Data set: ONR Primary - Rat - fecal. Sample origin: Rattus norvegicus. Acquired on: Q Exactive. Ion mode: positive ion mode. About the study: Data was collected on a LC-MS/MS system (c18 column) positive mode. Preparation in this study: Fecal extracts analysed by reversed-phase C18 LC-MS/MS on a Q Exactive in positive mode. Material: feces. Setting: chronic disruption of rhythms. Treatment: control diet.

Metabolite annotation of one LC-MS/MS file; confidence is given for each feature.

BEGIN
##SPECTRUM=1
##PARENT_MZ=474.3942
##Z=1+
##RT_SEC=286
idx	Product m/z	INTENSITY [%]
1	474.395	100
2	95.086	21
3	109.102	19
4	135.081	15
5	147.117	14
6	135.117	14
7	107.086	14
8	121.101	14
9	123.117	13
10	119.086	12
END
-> Likely formula C30H48O3 ([M+NH4]+, ion C30H52NO3+). Estimated probability 0.88.

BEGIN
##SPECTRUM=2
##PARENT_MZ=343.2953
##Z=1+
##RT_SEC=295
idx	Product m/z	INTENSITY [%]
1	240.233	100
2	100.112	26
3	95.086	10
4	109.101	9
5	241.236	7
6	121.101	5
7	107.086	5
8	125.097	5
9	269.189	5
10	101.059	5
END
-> The ion is C19H39N2O3+. Estimated probability 1.00.

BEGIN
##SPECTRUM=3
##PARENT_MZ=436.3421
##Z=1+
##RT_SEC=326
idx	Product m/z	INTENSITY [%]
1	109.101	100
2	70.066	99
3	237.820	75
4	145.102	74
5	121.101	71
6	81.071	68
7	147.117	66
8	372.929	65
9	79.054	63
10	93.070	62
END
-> The ion is C26H46NO4+. Estimated probability 0.99.

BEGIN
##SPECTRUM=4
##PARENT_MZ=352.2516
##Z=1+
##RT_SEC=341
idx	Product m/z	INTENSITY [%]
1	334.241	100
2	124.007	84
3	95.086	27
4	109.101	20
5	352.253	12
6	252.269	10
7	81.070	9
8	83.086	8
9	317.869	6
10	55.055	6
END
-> Likely formula C17H37NO4S ([M+H]+, ion C17H38NO4S+). Estimated probability 0.99.
Chance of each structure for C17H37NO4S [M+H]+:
  Capnine, CC(C)CCCCCCCCCCCC(O)C(N)CS(=O)(=O)O (0.30)
  CCCCCCCCCCCCCCC(O)C(N)CS(=O)(=O)O (in silico) (0.08)
  none of these (0.62)

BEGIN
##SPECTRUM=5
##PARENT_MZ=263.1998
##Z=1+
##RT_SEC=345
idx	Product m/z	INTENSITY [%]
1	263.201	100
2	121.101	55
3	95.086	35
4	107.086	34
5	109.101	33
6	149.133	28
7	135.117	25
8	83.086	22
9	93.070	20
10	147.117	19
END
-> Level 3: related to the [M+H]+ ion of b-Caryophyllene oxide, C=C1CCC2OC2(C)CCC2C1CC2(C)C, with +C2H2O (+42.0106 Da). So [M+H]+ of C17H26O2. Likely change: an acetyl group added. The link is tentative.

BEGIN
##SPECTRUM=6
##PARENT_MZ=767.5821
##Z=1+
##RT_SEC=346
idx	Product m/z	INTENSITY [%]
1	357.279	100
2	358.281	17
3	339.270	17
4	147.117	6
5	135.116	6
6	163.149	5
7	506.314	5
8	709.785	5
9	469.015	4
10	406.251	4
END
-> [M+H]+ of C48H78O7: CC(CCC(=O)O)C1CCC2C3C(O)CC4CC(OC(=O)CCC(C)C5CCC6C7CCC8CC(O)CCC8(C)C7CC(O)C56C)CCC4(C)C3CCC12C, or an isomer much like it. Estimated probability 0.93.
Chance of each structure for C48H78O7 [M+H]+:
  CC(CCC(=O)OC1CCC2(C)C(C1)CC(O)C1C2CCC2(C)C(C(C)CCC(=O)O)CCC12)C1CCC2C3C(O)CC4CC(O)CCC4(C)C3CCC12C (0.14)
  CC(CCC(=O)O)C1CCC2C3C(O)CC4CC(OC(=O)CCC(C)C5CCC6C7CCC8CC(O)CCC8(C)C7CC(O)C56C)CCC4(C)C3CCC12C (0.04)
  CC(CCC(=O)OC1CCC2(C)C(CCC3C2CC(O)C2(C)C(C(C)CCC(=O)O)CCC32)C1)C1CCC2C3CCC4CC(O)CCC4(C)C3CC(O)C12C (0.04)
  CC(CCC(=O)OC1CCC2(C)C(CCC3C2CC(O)C2(C)C(C(C)CCC(=O)O)CCC32)C1)C1CCC2C3C(O)CC4CC(O)CCC4(C)C3CCC12C (0.03)
  none of these (0.75)

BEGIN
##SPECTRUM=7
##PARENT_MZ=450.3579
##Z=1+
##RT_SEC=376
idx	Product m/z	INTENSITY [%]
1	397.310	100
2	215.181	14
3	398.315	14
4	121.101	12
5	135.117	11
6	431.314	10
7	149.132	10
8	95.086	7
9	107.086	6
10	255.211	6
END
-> Likely formula C27H44O4 ([M+NH4]+, ion C27H48NO4+). Estimated probability 0.93.

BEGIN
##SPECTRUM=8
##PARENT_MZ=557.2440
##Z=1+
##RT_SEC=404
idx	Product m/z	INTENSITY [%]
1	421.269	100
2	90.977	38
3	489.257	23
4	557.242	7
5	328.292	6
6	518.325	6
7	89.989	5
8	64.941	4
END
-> Unknown.

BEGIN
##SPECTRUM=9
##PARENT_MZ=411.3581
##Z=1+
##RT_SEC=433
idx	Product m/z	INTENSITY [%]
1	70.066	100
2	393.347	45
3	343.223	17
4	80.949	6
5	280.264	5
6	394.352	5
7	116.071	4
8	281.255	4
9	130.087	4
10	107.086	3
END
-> Best ion formula, uncertain: C24H47N2O3+. Estimated probability 0.61.

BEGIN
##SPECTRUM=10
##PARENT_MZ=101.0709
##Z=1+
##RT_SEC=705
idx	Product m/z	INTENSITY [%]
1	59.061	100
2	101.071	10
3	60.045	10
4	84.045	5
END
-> Likely formula C4H8N2O ([M+H]+, ion C4H9N2O+). Estimated probability 0.82.
Chance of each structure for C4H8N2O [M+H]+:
  N-(1-aminoethylidene)acetamide, CC(=O)N=C(C)N (0.20)
  N-(methyliminomethyl)acetamide, CN=CNC(C)=O (0.05)
  none of these (0.75)
